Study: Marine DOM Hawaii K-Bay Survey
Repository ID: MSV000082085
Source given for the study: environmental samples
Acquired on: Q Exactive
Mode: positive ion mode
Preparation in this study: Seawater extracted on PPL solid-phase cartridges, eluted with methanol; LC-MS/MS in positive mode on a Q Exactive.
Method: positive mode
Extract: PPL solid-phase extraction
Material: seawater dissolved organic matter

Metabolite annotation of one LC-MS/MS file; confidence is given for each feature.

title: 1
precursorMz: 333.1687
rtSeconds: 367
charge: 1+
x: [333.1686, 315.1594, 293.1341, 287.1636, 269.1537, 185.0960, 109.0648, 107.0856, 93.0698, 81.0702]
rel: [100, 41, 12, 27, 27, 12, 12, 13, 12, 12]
ann: ["precursor", "C19H23O4+ (H2O lost)", null, "C18H23O3+ (CH2O2 lost)", "C18H21O2+ (CH2O2 + H2O lost)", "C13H13O+ (C6H12O4 lost)", "C7H9O+", "C8H11+", "C7H9+", "C6H9+"]
Interpretation: The ion is C19H25O5+.

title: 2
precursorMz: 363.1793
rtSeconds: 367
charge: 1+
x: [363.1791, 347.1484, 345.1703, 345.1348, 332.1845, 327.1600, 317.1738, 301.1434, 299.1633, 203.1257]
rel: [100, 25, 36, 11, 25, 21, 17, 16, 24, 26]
ann: ["precursor", "C19H23O6+ (CH4 lost)", "C20H25O5+ (H2O lost)", null, null, "C20H23O4+ (2 H2O lost)", "C19H25O4+ (CH2O2 lost)", "C18H21O4+ (C2H6O2 lost)", "C19H23O3+ (CH2O2 + H2O lost)", null]
Interpretation: The ion is C20H27O6+.

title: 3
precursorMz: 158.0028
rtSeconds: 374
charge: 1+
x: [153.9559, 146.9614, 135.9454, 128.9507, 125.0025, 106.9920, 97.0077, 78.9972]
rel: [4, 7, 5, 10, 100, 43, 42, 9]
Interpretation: No annotation.

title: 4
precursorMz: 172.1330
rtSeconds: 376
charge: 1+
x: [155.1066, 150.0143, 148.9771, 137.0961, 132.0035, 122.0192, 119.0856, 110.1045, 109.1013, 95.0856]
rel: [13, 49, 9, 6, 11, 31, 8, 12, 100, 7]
ann: ["C9H15O2+ (NH3 lost)", null, null, "C9H13O+ (H2O + NH3 lost)", null, null, "C9H11+ (2 H2O + NH3 lost)", null, "C8H13+ (CH5NO2 lost)", "C7H11+ (C2H7NO2 lost)"]
Interpretation: Likely formula C9H14O2 ([M+NH4]+, ion C9H18NO2+).

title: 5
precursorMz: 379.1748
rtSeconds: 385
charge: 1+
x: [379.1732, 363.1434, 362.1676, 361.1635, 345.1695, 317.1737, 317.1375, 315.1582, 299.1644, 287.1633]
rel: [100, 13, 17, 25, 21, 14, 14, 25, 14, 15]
ann: ["precursor", "C19H23O7+ (CH4 lost)", null, "C20H25O6+ (H2O lost)", null, "C19H25O4+ (CH2O3 lost)", "C18H21O5+ (C2H6O2 lost)", "C19H23O4+ (CH2O2 + H2O lost)", "C19H23O3+ (CH4O4 lost)", "C18H23O3+ (C2H4O4 lost)"]
Interpretation: The ion is C20H27O7+.
